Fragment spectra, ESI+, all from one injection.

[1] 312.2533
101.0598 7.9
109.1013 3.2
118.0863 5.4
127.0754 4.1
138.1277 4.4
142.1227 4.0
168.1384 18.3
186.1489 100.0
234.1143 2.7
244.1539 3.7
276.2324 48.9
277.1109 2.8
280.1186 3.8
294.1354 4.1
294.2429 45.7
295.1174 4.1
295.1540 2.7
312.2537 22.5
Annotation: Likely formula C18H33NO3 ([M+H]+, ion C18H34NO3+). Confidence 0.85. RT = 5.1 min.
Fragment ions: 312.2537 C18H34NO3+ precursor; 294.2429 C18H32NO2+ (H2O lost); 276.2324 C18H30NO+ (2 H2O lost); 186.1489 C10H20NO2+ (C8H14O lost); 168.1384 C10H18NO+ (C8H16O2 lost); 138.1277 C9H16N+ (C9H18O3 lost); 127.0754 C7H11O2+ (C11H23NO lost); 118.0863 C5H12NO2+ (C13H22O lost); 101.0598 C5H9O2+

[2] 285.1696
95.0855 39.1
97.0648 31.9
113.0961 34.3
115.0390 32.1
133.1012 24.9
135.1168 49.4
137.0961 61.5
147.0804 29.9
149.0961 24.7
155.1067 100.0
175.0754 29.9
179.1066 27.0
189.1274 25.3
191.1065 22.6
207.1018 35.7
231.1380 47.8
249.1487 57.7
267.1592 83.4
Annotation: Likely formula C15H24O5 ([M+H]+, ion C15H25O5+). Confidence 0.86. RT = 5.1 min.
Fragment ions: 267.1592 C15H23O4+ (H2O lost); 249.1487 C15H21O3+ (2 H2O lost); 231.1380 C15H19O2+ (3 H2O lost); 207.1018 C12H15O3+ (C3H10O2 lost); 191.1065 C12H15O2+ (C3H10O3 lost); 189.1274 C13H17O+ (C2H8O4 lost); 179.1066 C11H15O2+ (C4H10O3 lost); 155.1067 C9H15O2+ (C6H10O3 lost); 149.0961 C10H13O+ (C5H12O4 lost); 147.0804 C10H11O+ (C5H14O4 lost); 137.0961 C9H13O+ (C6H12O4 lost); 135.1168 C10H15+ (C5H10O5 lost); 133.1012 C10H13+ (C5H12O5 lost); 115.0390 C5H7O3+ (C10H18O2 lost); 113.0961 C7H13O+ (C8H12O4 lost); 97.0648 C6H9O+ (C9H16O4 lost); 95.0855 C7H11+ (C8H14O5 lost)

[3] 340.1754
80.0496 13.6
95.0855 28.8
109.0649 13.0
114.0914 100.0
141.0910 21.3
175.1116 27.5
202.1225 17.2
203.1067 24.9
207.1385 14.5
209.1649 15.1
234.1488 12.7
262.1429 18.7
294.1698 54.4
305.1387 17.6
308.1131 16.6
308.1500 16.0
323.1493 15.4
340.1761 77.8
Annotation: Ion formula C17H26NO6+; adduct and structure open. Confidence 1.00. RT = 5.2 min.
Fragment ions: 340.1761 C17H26NO6+ precursor; 323.1493 C17H23O6+ (NH3 lost); 308.1500 C16H22NO5+ (CH4O lost); 305.1387 C17H21O5+ (H2O + NH3 lost); 294.1698 C16H24NO4+ (CH2O2 lost); 262.1429 C15H20NO3+ (C2H6O3 lost); 234.1488 C14H20NO2+ (C3H6O4 lost); 207.1385 C13H19O2+ (C4H7NO4 lost); 203.1067 C13H15O2+ (C4H11NO4 lost); 202.1225 C13H16NO+ (C4H10O5 lost); 175.1116 C12H15O+ (C5H11NO5 lost); 141.0910 C8H13O2+ (C9H13NO4 lost); 114.0914 C6H12NO+; 109.0649 C7H9O+; 95.0855 C7H11+; 80.0496 C5H6N+

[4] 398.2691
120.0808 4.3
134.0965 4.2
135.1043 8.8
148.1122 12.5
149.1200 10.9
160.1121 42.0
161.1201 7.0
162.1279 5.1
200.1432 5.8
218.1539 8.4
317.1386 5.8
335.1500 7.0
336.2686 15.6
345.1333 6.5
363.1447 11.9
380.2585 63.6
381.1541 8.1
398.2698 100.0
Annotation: Ion formula C25H36NO3+; adduct and structure open. Confidence 0.99. RT = 5.2 min.
Fragment ions: 398.2698 C25H36NO3+ precursor; 380.2585 C25H34NO2+ (H2O lost); 336.2686 C24H34N+ (CH2O3 lost); 218.1539 C14H20NO+ (C11H16O2 lost); 200.1432 C14H18N+ (C11H18O3 lost); 162.1279 C11H16N+; 161.1201 C11H15N+•; 160.1121 C11H14N+; 149.1200 C10H15N+•; 148.1122 C10H14N+; 135.1043 C9H13N+•; 134.0965 C9H12N+; 120.0808 C8H10N+

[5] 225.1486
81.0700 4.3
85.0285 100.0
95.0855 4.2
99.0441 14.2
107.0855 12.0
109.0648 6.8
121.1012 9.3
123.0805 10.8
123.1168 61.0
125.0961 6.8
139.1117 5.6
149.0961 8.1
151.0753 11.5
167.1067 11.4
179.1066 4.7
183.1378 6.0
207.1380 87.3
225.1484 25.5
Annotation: Likely formula C13H20O3 ([M+H]+, ion C13H21O3+). Confidence 0.96. RT = 5.2 min.
Fragment ions: 225.1484 C13H21O3+ precursor; 207.1380 C13H19O2+ (H2O lost); 183.1378 C11H19O2+ (C2H2O lost); 179.1066 C11H15O2+ (C2H6O lost); 167.1067 C10H15O2+ (C3H6O lost); 151.0753 C9H11O2+ (C4H10O lost); 149.0961 C10H13O+ (C3H8O2 lost); 139.1117 C9H15O+ (C4H6O2 lost); 125.0961 C8H13O+ (C5H8O2 lost); 123.1168 C9H15+ (C4H6O3 lost); 123.0805 C8H11O+ (C5H10O2 lost); 121.1012 C9H13+ (C4H8O3 lost); 109.0648 C7H9O+ (C6H12O2 lost); 107.0855 C8H11+ (C5H10O3 lost); 99.0441 C5H7O2+ (C8H14O lost); 95.0855 C7H11+ (C6H10O3 lost); 85.0285 C4H5O2+ (C9H16O lost); 81.0700 C6H9+ (C7H12O3 lost)

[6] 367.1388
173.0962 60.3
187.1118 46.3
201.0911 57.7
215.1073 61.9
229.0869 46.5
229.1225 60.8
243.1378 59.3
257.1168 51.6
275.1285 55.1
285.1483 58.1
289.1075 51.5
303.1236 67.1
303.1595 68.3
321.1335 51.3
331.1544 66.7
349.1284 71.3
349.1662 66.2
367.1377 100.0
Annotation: Ion formula C18H23O8+; adduct and structure open. Confidence 1.00. RT = 5.2 min.
Fragment ions: 367.1377 C18H23O8+ precursor; 349.1284 C18H21O7+ (H2O lost); 321.1335 C17H21O6+ (CH2O2 lost); 303.1236 C17H19O5+ (CH2O2 + H2O lost); 289.1075 C16H17O5+ (C2H6O3 lost); 275.1285 C16H19O4+ (C2H4O4 lost); 257.1168 C16H17O3+ (C2H6O5 lost); 243.1378 C16H19O2+ (C2H4O6 lost); 229.1225 C15H17O2+ (C3H6O6 lost); 229.0869 C14H13O3+ (C4H10O5 lost); 215.1073 C14H15O2+ (C4H8O6 lost); 201.0911 C13H13O2+ (C5H10O6 lost); 187.1118 C13H15O+ (C5H8O7 lost); 173.0962 C12H13O+ (C6H10O7 lost)

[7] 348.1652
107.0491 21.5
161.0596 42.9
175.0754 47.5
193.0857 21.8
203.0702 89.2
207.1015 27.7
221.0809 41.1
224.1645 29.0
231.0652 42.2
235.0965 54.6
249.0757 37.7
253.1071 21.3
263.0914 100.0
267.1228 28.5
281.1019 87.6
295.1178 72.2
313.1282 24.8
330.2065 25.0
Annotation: Ion formula C15H26NO8+; adduct and structure open. Confidence 1.00. RT = 5.3 min.
Fragment ions: 313.1282 C15H21O7+ (H2O + NH3 lost); 295.1178 C15H19O6+ (2 H2O + NH3 lost); 281.1019 C14H17O6+ (CH9NO2 lost); 267.1228 C14H19O5+ (CH7NO3 lost); 263.0914 C14H15O5+ (CH11NO3 lost); 253.1071 C13H17O5+ (C2H9NO3 lost); 249.0757 C13H13O5+ (C2H13NO3 lost); 235.0965 C13H15O4+ (C2H11NO4 lost); 231.0652 C13H11O4+ (C2H15NO4 lost); 224.1645 C13H22NO2+ (C2H4O6 lost); 221.0809 C12H13O4+ (C3H13NO4 lost); 207.1015 C12H15O3+ (C3H11NO5 lost); 203.0702 C12H11O3+ (C3H15NO5 lost); 175.0754 C11H11O2+ (C4H15NO6 lost); 161.0596 C10H9O2+ (C5H17NO6 lost); 107.0491 C7H7O+

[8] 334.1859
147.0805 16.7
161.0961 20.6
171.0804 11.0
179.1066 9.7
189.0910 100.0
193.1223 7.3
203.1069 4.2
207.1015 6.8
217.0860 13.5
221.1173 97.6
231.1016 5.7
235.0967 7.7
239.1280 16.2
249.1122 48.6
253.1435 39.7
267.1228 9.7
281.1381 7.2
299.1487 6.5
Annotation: Likely formula C15H24O7 ([M+NH4]+, ion C15H28NO7+). Confidence 0.99. RT = 5.3 min.
Fragment ions: 299.1487 C15H23O6+ (H2O + NH3 lost); 281.1381 C15H21O5+ (2 H2O + NH3 lost); 267.1228 C14H19O5+ (CH9NO2 lost); 253.1435 C14H21O4+ (CH7NO3 lost); 249.1122 C14H17O4+ (CH11NO3 lost); 239.1280 C13H19O4+ (C2H9NO3 lost); 235.0967 C13H15O4+ (C2H13NO3 lost); 231.1016 C14H15O3+ (CH13NO4 lost); 221.1173 C13H17O3+ (C2H11NO4 lost); 217.0860 C13H13O3+ (C2H15NO4 lost); 207.1015 C12H15O3+ (C3H13NO4 lost); 203.1069 C13H15O2+ (C2H13NO5 lost); 193.1223 C12H17O2+ (C3H11NO5 lost); 189.0910 C12H13O2+ (C3H15NO5 lost); 179.1066 C11H15O2+ (C4H13NO5 lost); 171.0804 C12H11O+ (C3H17NO6 lost); 161.0961 C11H13O+ (C4H15NO6 lost); 147.0805 C10H11O+ (C5H17NO6 lost)

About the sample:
Source given for the study: environmental samples
MS platform: Q Exactive
Study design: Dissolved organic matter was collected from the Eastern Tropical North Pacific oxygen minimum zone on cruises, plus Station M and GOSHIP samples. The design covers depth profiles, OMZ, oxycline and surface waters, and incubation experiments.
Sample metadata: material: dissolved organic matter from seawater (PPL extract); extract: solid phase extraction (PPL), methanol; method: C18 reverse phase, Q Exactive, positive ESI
Title: Lab ETNP 2017 and 2018
Accession: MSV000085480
